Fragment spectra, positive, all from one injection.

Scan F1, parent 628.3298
70.0654(986)[C4H8N+] 72.0811(92)[C4H10N+] 86.0966(87)[C5H12N+] 127.0867(79)[C6H11N2O+] 132.1017(80)[C6H14NO2+] 155.0815(375)[C7H11N2O2+] 186.1234(196)[C8H16N3O2+] 187.0701(87) 243.1333(113)[C11H19N2O4+] 261.1448(70) 284.1233(611) 415.2189(999)[C18H31N4O7+] 416.2230(108) 418.1279(57)
Result: C27H46N7O10+; most likely C27H45N7O10 as [M+H]+. No structure assigned. Class: Carboxylic acids and derivatives. (p = 0.90). RT = 124 s

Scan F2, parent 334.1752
86.0965(592)[C5H12N+] 130.0653(139)[C9H8N+] 158.0605(130)[C10H8NO+] 159.0917(73)[C10H11N2+] 175.0866(704)[C10H11N2O+] 176.0895(74) 203.0817(195)[C11H11N2O2+] 204.0650(66)[C11H10NO3+] 221.0922(999)[C11H13N2O3+] 222.0955(119) 334.1752(66)[C17H24N3O4+ (precursor)]
Result: C17H24N3O4+; most likely C17H23N3O4 as [M+H]+. No structure assigned. Class: Carboxylic acids and derivatives. (p = 0.97). RT = 64 s.
Candidates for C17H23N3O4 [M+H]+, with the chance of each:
- CC(C)CC(N)C(=O)NC(CC1C(=O)Nc2ccccc21)C(=O)O (in silico), p=11%
- not listed, p=89%

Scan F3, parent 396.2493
87.0441(88)[C4H7O2+] 95.0604(63)[C5H7N2+] 95.0856(18)[C7H11+] 110.0713(421)[C5H8N3+] 112.0868(25)[C5H10N3+] 156.0770(221)[C6H10N3O2+] 350.2440(233)[C19H32N3O3+] 351.2473(70) 396.2494(999)[C20H34N3O5+ (precursor)]
Result: C20H34N3O5+; most likely C20H33N3O5 as [M+H]+. No structure assigned. Class: Carboxylic acids and derivatives. (p = 0.96). RT = 171 s.
Candidates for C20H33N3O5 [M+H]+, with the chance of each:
- O=C(O)CCCCCCCCCCCCC(=O)NC(Cc1cnc[nH]1)C(=O)O (in silico), p=20%
- not listed, p=80%

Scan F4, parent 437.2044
70.0656(42)[C4H8N+] 72.0812(56)[C4H10N+] 86.0966(146)[C5H12N+] 116.0707(47)[C5H10NO2+] 120.0812(29)[C8H10N+] 126.0224(44) 149.0235(134)[C8H5O3+] 167.0341(31)[C8H7O4+] 175.7898(25) 180.1023(149)[C10H14NO2+] 187.1463(32) 242.0909(25) 303.1697(45) 437.2041(999)[C23H30N2NaO5+ (precursor)]
Result: C23H30N2NaO5+; most likely C23H30N2O5 as [M+Na]+. No structure assigned. Class: Phenols. This ion alone may not settle the call. (p = 0.93). RT = 166 s

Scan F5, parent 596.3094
70.0655(999)[C4H8N+] 86.0966(87)[C5H12N+] 120.0808(158)[C8H10N+] 136.0757(263)[C8H10NO+] 217.1337(486)[C13H17N2O+] 218.1370(52) 223.1078(222)[C11H15N2O3+] 245.1283(287)[C14H17N2O2+] 249.1596(128)[C14H21N2O2+] 277.1549(40)[C15H21N2O3+] 320.1602(770)[C16H22N3O4+] 321.1636(147)
Result: Ion formula C31H42N5O7+; adduct and structure open. Class: Polypeptides. (p = 0.93). RT = 165 s

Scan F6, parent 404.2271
70.0655(104)[C4H8N+] 74.0602(101)[C3H8NO+] 81.0701(118)[C6H9+] 86.0964(205)[C5H12N+] 120.0808(127)[C8H10N+] 161.1320(95)[C12H17+] 180.1745(108)[C12H22N+] 224.1646(916)[C13H22NO2+] 225.1677(125) 242.1748(999)[C13H24NO3+] 243.1775(207) 270.1690(224)[C14H24NO4+] 288.1804(480)[C14H26NO5+] 404.2277(328)[C19H34NO8+ (precursor)]
Result: C19H34NO8+; most likely C19H33NO8 as [M+H]+. No structure assigned. (p = 0.83). RT = 145 s

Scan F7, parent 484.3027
69.0702(22) 70.0655(35) 83.0606(41)[C4H7N2+] 86.0965(57) 95.0602(64)[C5H7N2+] 95.0854(36)[C7H11+] 110.0713(536)[C5H8N3+] 112.0867(59)[C5H10N3+] 134.0965(51) 156.0769(237)[C6H10N3O2+] 342.1814(22) 438.2956(182)[C23H40N3O5+] 439.2975(41) 484.3016(999)[C24H42N3O7+ (precursor)]
Result: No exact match. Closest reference: a known compound, CCCCCCCCCCCC(=O)NC(Cc1c[nH]cn1)C(=O)O ([M+H]+ 338.2438), shifted by +146.0579 (+C6H10O4). Ion C24H42N3O7+, neutral C24H41N3O7. The scaffold is a hypothesis. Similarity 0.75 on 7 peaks. RT = 170 s

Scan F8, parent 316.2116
62.0605(61)[C2H8NO+] 81.0701(55)[C6H9+] 86.0965(91)[C5H12N+] 102.0914(999)[C5H12NO+] 103.0947(55) 115.0390(41)[C5H7O3+] 123.1168(232)[C9H15+] 316.2116(413)[C16H30NO5+ (precursor)]
Result: C16H30NO5+; most likely C16H29NO5 as [M+H]+. No structure assigned. Class: Fatty Acyls. (p = 0.91). RT = 100 s.
Candidates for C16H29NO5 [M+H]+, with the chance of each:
- COC(=O)CCC(=O)OCCN1C(C)(C)CC(O)CC1(C)C, p=11%
- CC1(C)CC(OC(=O)CCCC(=O)O)CC(C)(C)N1CCO (in silico), p=3%
- COC(=O)CCC(=O)OC1CC(C)(C)N(CCO)C(C)(C)C1 (in silico), p=3%
- not listed, p=83%

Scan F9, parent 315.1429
71.0494(159)[C4H7O+] 91.0542(74)[C7H7+] 93.0699(152)[C7H9+] 99.0441(109)[C5H7O2+] 117.0699(85)[C9H9+] 135.0804(594)[C9H11O+] 139.0753(178)[C8H11O2+] 153.0910(462)[C9H13O2+] 163.0754(260)[C10H11O2+] 181.0859(999)[C10H13O3+] 182.0892(97) 199.0964(651)[C10H15O4+] 200.0996(89) 268.0972(77)
Result: Ion formula C15H23O7+; adduct and structure open. This ion alone may not settle the call. (p = 0.95). RT = 152 s

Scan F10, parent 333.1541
93.0699(113)[C7H9+] 117.0697(54)[C9H9+] 119.0857(56)[C9H11+] 135.0803(430)[C9H11O+] 139.0755(138)[C8H11O2+] 148.0759(64) 153.0910(343)[C9H13O2+] 163.0754(192)[C10H11O2+] 181.0859(999)[C10H13O3+] 182.0891(112) 194.0814(77) 199.0963(707)[C10H15O4+] 200.1001(82)
Result: C15H25O8+; most likely C15H24O8 as [M+H]+. No structure assigned. (p = 0.96). RT = 152 s

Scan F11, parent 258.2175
70.0655(97)[C4H8N+] 72.0811(91)[C4H10N+] 84.0809(220)[C5H10N+] 86.0966(999)[C5H12N+] 100.0758(241)[C5H10NO+] 114.0914(653)[C6H12NO+] 128.1070(205)[C7H14NO+] 129.1022(162)[C6H13N2O+] 130.0865(105)[C6H12NO2+] 140.0686(121) 147.1128(121)[C6H15N2O2+] 199.1812(75)[C11H23N2O+] 204.1343(69) 258.2175(758)[C13H28N3O2+ (precursor)]
Result: C13H28N3O2+; most likely C13H27N3O2 as [M+H]+. No structure assigned. (p = 0.97). RT = 30 s.
Candidates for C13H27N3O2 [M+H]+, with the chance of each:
- CCCC(=O)NCCCCNCCCNC(C)=O (in silico), p=7%
- CC(=O)NCCCCCNCCCCNC(C)=O (in silico), p=6%
- CC(=O)NCCCCCNC(=O)CCCCCN (in silico), p=3%
- not listed, p=84%

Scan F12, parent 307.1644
124.0757(87)[C7H10NO+] 126.0913(44)[C7H12NO+] 136.0756(110)[C8H10NO+] 138.0913(288)[C8H12NO+] 152.0706(151)[C8H10NO2+] 164.0706(999)[C9H10NO2+] 165.0741(104) 182.0811(242)[C9H12NO3+]
Result: Ion formula C16H23N2O4+; adduct and structure open. (p = 0.99). RT = 154 s

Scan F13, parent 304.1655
72.0810(999)[C4H10N+] 86.0964(330)[C5H12N+] 90.9767(241) 120.0809(67)[C8H10N+] 144.1020(723)[C7H14NO2+] 159.0922(76)[C10H11N2+] 159.1174(64) 180.1018(368)[C10H14NO2+] 188.0704(955)[C11H10NO2+] 189.0739(69) 205.0974(539)[C11H13N2O2+] 287.0905(88) 287.1382(121)[C16H19N2O3+] 304.1650(71)[C16H22N3O3+ (precursor)]
Result: Formula C16H21N3O3, ion [M+H]+. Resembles Val-trp (CC(C)C(N)C(=O)NC(Cc1c[nH]c2ccccc12)C(=O)O) but not peak for peak; possibly an isomer. Class: Organic acids and derivatives / Carboxylic acids and derivatives. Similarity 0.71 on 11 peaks. RT = 115 s

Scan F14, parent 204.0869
60.0449(391)[C2H6NO+] 70.0655(150)[C4H8N+] 72.0812(400)[C4H10N+] 84.0446(309)[C4H6NO+] 84.0810(399)[C5H10N+] 98.0602(168)[C5H8NO+] 100.0758(999)[C5H10NO+] 116.0706(191)[C5H10NO2+] 126.0551(498)[C6H8NO2+] 129.1023(228) 130.0864(154)[C6H12NO2+] 138.0551(703)[C7H8NO2+] 144.0658(440)[C6H10NO3+] 186.0767(153)[C8H12NO4+]
Result: Ion formula C8H14NO5+; adduct and structure open. Possibly formed in the source. (p = 1.00). RT = 21 s

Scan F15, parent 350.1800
86.0965(77) 90.9767(54) 93.0698(69)[C7H9+] 135.0804(280)[C9H11O+] 139.0752(103)[C8H11O2+] 149.0598(169)[C9H9O2+] 153.0911(250)[C9H13O2+] 163.0755(125)[C10H11O2+] 167.0707(63)[C9H11O3+] 181.0859(999)[C10H13O3+] 182.0895(107) 199.0964(922)[C10H15O4+] 200.0997(101) 315.1432(169)[C15H23O7+]
Result: C15H28NO8+; most likely C15H24O8 as [M+NH4]+. No structure assigned. (p = 0.98). RT = 152 s

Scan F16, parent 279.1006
56.0500(185)[C3H6N+] 61.0111(49)[C2H5S+] 84.0446(390)[C4H6NO+] 102.0551(60)[C4H8NO2+ (piece *CCC(N)C(=O)O)] 104.0529(744)[C4H10NS+] 130.0499(180)[C5H8NO3+ (piece *C(=O)CCC(N)C(=O)O)] 133.0318(668)[C5H9O2S+ (piece *C(CCSC)C(=O)O)] 150.0585(999)[C5H12NO2S+ (piece *NC(CCSC)C(=O)O)] 151.0621(60) 168.0658(75)[C8H10NO3+] 216.0692(97)[C9H14NO3S+] 262.0740(90)[C10H16NO5S+] 279.1006(152)[C10H19N2O5S+ (precursor)]
Result: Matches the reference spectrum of gamma-Glutamylmethionine. Formula C10H18N2O5S, ion [M+H]+, structure C(CC(N)C(=O)O)C(=O)NC(CCSC)C(=O)O. Class: Organic acids and derivatives / Carboxylic acids and derivatives. RT = 29 s

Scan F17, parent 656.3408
70.0655(999)[C4H8N+] 72.0811(79)[C4H10N+] 86.0965(560)[C5H12N+] 116.0707(82)[C5H10NO2+] 175.0869(207)[C10H11N2O+] 226.1195(240)[C10H16N3O3+] 227.1026(194) 242.1504(135)[C11H20N3O3+] 272.1392(300)[C15H18N3O2+] 273.1429(52) 288.1700(81)[C16H22N3O2+] 300.1339(419)[C16H18N3O3+] 413.2177(80) 656.3373(206)[C32H46N7O8+ (precursor)]
Result: C32H46N7O8+; most likely C32H45N7O8 as [M+H]+. No structure assigned. Class: Polypeptides. (p = 0.94). RT = 148 s.
Candidates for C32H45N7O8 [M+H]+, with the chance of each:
- CC(C)CC(NC(=O)C(Cc1c[nH]c2ccc(O)cc12)NC(=O)C1CCCN1)C(=O)NC(CCC(N)=O)C(=O)N1CCCC1C(=O)O (in silico), p=11%
- CCC(C)C(NC(=O)C(Cc1c[nH]c2ccc(O)cc12)NC(=O)C1CCCN1)C(=O)NC(CCC(N)=O)C(=O)N1CCCC1C(=O)O (in silico), p=3%
- not listed, p=86%

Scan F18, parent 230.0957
60.0812(264)[C3H10N+] 70.0654(132)[C4H8N+] 72.0811(218)[C4H10N+] 84.0809(66)[C5H10N+] 86.0966(999)[C5H12N+] 116.0707(107)[C5H10NO2+] 127.0324(80)[C5H7N2S+] 129.1021(63)[C6H13N2O+] 130.0862(50)[C6H12NO2+] 153.0117(85)[C6H5N2OS+] 171.0223(245)[C6H7N2O2S+] 192.9103(46) 230.0956(52)[C9H16N3O2S+ (precursor)]
Result: Ion formula C9H16N3O2S+; adduct and structure open. (p = 0.98). RT = 39 s.
Candidates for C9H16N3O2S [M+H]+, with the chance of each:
- Ergothioneine, C[N+](C)(C)C(Cc1c[nH]c(=S)[nH]1)C(=O)O, p=18%
- not listed, p=82%

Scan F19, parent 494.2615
70.0655(128)[C4H8N+] 72.0811(68)[C4H10N+] 86.0965(250)[C5H12N+] 120.0807(999)[C8H10N+] 121.0842(86) 131.0818(65)[C5H11N2O2+] 141.0656(115)[C6H9N2O2+] 159.0768(105)[C6H11N2O3+] 177.1024(299)[C10H13N2O+] 198.0873(247)[C8H12N3O3+] 205.0976(140)[C11H13N2O2+] 279.1707(130)[C15H23N2O3+] 335.1700(214)[C16H23N4O4+] 363.1660(79)[C17H23N4O5+]
Result: C23H36N5O7+; most likely C23H35N5O7 as [M+H]+. No structure assigned. Class: Polypeptides. (p = 0.98). RT = 146 s

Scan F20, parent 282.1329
70.0655(200)[C4H8N+] 84.0809(112)[C5H10N+] 86.0602(955)[C4H8NO+] 86.0964(326)[C5H12N+] 87.0442(165)[C4H7O2+] 89.0598(50)[C4H9O2+] 104.0707(396)[C4H10NO2+] 120.0807(93)[C8H10N+] 137.0596(999)[C8H9O2+] 138.0629(44) 179.0703(971)[C10H11O3+] 180.0740(145) 282.1343(93)[C14H20NO5+ (precursor)]
Result: C14H20NO5+; most likely C14H19NO5 as [M+H]+. No structure assigned. (p = 0.97). RT = 118 s.
Candidates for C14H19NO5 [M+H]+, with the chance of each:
- COc1cc(CCC(=O)NCCCC(=O)O)ccc1O, p=48%
- not listed, p=52%

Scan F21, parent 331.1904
81.0701(136)[C6H9+] 93.0698(153)[C7H9+] 105.0697(283)[C8H9+] 137.0600(513)[C8H9O2+] 147.1174(147)[C11H15+] 173.0962(243)[C12H13O+] 225.1631(243)[C17H21+] 249.1637(423)[C19H21+] 267.1730(322)[C19H23O+] 271.1685(149)[C18H23O2+] 295.1695(398)[C20H23O2+] 313.1793(999)[C20H25O3+] 314.1832(166) 331.1924(285)[C20H27O4+ (precursor)]
Result: Formula only (level 4): ion C20H27O4+; adduct uncertain. RT = 154 s

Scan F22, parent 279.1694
85.0649(90) 86.0965(846)[C5H12N+] 120.0808(999)[C8H10N+] 121.0841(69) 133.1012(78) 149.0233(58)[C8H5O3+] 151.1118(72) 166.0867(105)[C9H12NO2+] 169.1222(78) 279.1689(84)[C15H23N2O3+ (precursor)]
Result: [M+H]+ of C15H22N2O3. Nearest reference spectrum H-Leu-Phe-OH, CC(C)CC(N)C(=O)NC(Cc1ccccc1)C(=O)O; the fit is partial, so an isomer is as likely. Could also be H-Phe-Leu-OH (CC(C)CC(NC(=O)C(N)Cc1ccccc1)C(=O)O). Class: Carboxylic acids and derivatives. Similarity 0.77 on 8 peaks. RT = 133 s

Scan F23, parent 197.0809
58.0655(62) 73.0288(308)[C3H5O2+] 93.0700(169)[C7H9+] 113.9638(59) 125.0595(281)[C7H9O2+] 126.9554(56) 137.0598(79)[C8H9O2+] 151.0391(999)[C8H7O3+] 152.0425(94) 174.9853(192) 179.0701(341)[C10H11O3+] 197.0809(138)[C10H13O4+ (precursor)]
Result: C10H13O4+; most likely C10H12O4 as [M+H]+. No structure assigned. Class: Organooxygen compounds. (p = 0.95). RT = 106 s.
Candidates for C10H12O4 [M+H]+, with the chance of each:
- beta-Hydroxypropiovanillone, COc1cc(C(=O)CCO)ccc1O, p=12%
- not listed, p=88%

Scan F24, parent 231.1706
55.0547(57)[C4H7+] 72.0811(999)[C4H10N+] 73.0844(52) 86.0966(911)[C5H12N+] 87.0999(75) 132.1018(67)[C6H14NO2+] 164.9835(109) 185.1645(71)[C10H21N2O+] 208.9552(64) 231.1706(81)[C11H23N2O3+ (precursor)]
Result: Tentative: ValylIsoleucine (C11H22N2O3, [M+H]+), CCC(C)C(NC(=O)C(N)C(C)C)C(=O)O, or a close isomer. (Organic acids and derivatives > Carboxylic acids and derivatives). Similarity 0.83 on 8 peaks. RT = 51 s

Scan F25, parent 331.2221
70.0654(44)[C4H8N+] 84.0444(44)[C4H6NO+] 84.0809(999)[C5H10N+] 86.0966(267)[C5H12N+] 130.0864(907)[C6H12NO2+] 144.9413(42) 268.1908(85)[C15H26NO3+] 269.1904(44) 331.2215(666)[C16H31N2O5+ (precursor)]
Result: C16H31N2O5+; most likely C16H30N2O5 as [M+H]+. No structure assigned. Class: Carboxylic acids and derivatives. (p = 0.96). RT = 80 s.
Candidates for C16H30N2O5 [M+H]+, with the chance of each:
- NC(CCCCNC(=O)CCCCCCCCC(=O)O)C(=O)O (in silico), p=12%
- NCCCCC(NC(=O)CCCCCCCCC(=O)O)C(=O)O (in silico), p=7%
- not listed, p=81%

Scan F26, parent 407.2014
70.0656(12)[C4H8N+] 81.8982(7) 86.0967(8)[C5H12N+] 123.0417(7) 140.0684(10)[C5H11NNaO2+] 194.0897(116) 208.1064(42)[C8H15N3NaO2+] 271.8591(9) 311.7029(7) 390.1733(96)[C16H25N5NaO5+] 391.1754(9) 407.2016(999)[C16H28N6NaO5+ (precursor)]
Result: C16H28N6NaO5+; most likely C16H28N6O5 as [M+Na]+. No structure assigned. (p = 0.92). RT = 26 s

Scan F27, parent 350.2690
58.0656(92)[C3H8N+] 81.0700(18)[C6H9+] 90.9768(81) 91.0543(398)[C7H7+] 92.0575(38) 93.0699(20)[C7H9+] 142.0865(91)[C7H12NO2+] 166.0869(19)[C9H12NO2+] 214.1074(21) 219.1158(61) 242.2109(44)[C14H28NO2+] 258.2064(135)[C14H28NO3+] 315.1951(38) 350.2692(999)[C21H36NO3+ (precursor)]
Result: Ion formula C21H36NO3+; adduct and structure open. (p = 0.92). RT = 168 s

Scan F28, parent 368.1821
87.0553(67)[C3H7N2O+] 90.9769(156) 136.0759(360)[C8H10NO+] 178.0866(152)[C10H12NO2+] 223.1081(999)[C11H15N2O3+] 224.1108(69) 251.1028(121)[C12H15N2O4+]
Result: C17H26N3O6+; most likely C17H25N3O6 as [M+H]+. No structure assigned. (p = 0.98). RT = 77 s.
Candidates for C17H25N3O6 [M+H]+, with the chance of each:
- Ser-Tyr-Val, CC(C)C(NC(=O)C(Cc1ccc(O)cc1)NC(=O)C(N)CO)C(=O)O, p=46%
- Tyr-Ser-Val, CC(C)C(NC(=O)C(CO)NC(=O)C(N)Cc1ccc(O)cc1)C(=O)O, p=13%
- not listed, p=41%

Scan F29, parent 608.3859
86.0965(96) 87.0440(143)[C4H7O2+] 89.0598(999)[C4H9O2+] 133.0859(564)[C6H13O3+] 140.0678(59) 177.1125(161)[C8H17O4+]
Result: Ion formula C26H58NO14+; adduct and structure open. Class: Organooxygen compounds. (p = 0.99). RT = 150 s

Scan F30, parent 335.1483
86.0964(54) 123.0440(999)[C7H7O2+] 124.0472(83) 125.0597(56)[C7H9O2+] 137.0596(136)[C8H9O2+] 149.0598(248)[C9H9O2+] 151.0757(78)[C9H11O2+] 161.0597(52)[C10H9O2+] 163.0754(212)[C10H11O2+] 175.0754(851)[C11H11O2+] 176.0786(94) 193.0857(129)[C11H13O3+] 299.1270(461)[C18H19O4+] 300.1303(105)
Result: C18H23O6+; most likely C18H22O6 as [M+H]+. No structure assigned. (p = 0.95). RT = 121 s

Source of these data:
Organism: Mus musculus
Acquired on: Q Exactive
Preparation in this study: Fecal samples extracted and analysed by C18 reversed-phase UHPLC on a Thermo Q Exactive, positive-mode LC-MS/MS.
Medium: high-fat diet
Method: C18 RP UHPLC, Q Exactive, positive mode
Material: feces
Time: before sleep disruption
Latitude and longitude as deposited: 42.06 N, 87.67 W
Treatment: sleep disruption
Strain: C57BL/6N
Title: ONR MouseStudy
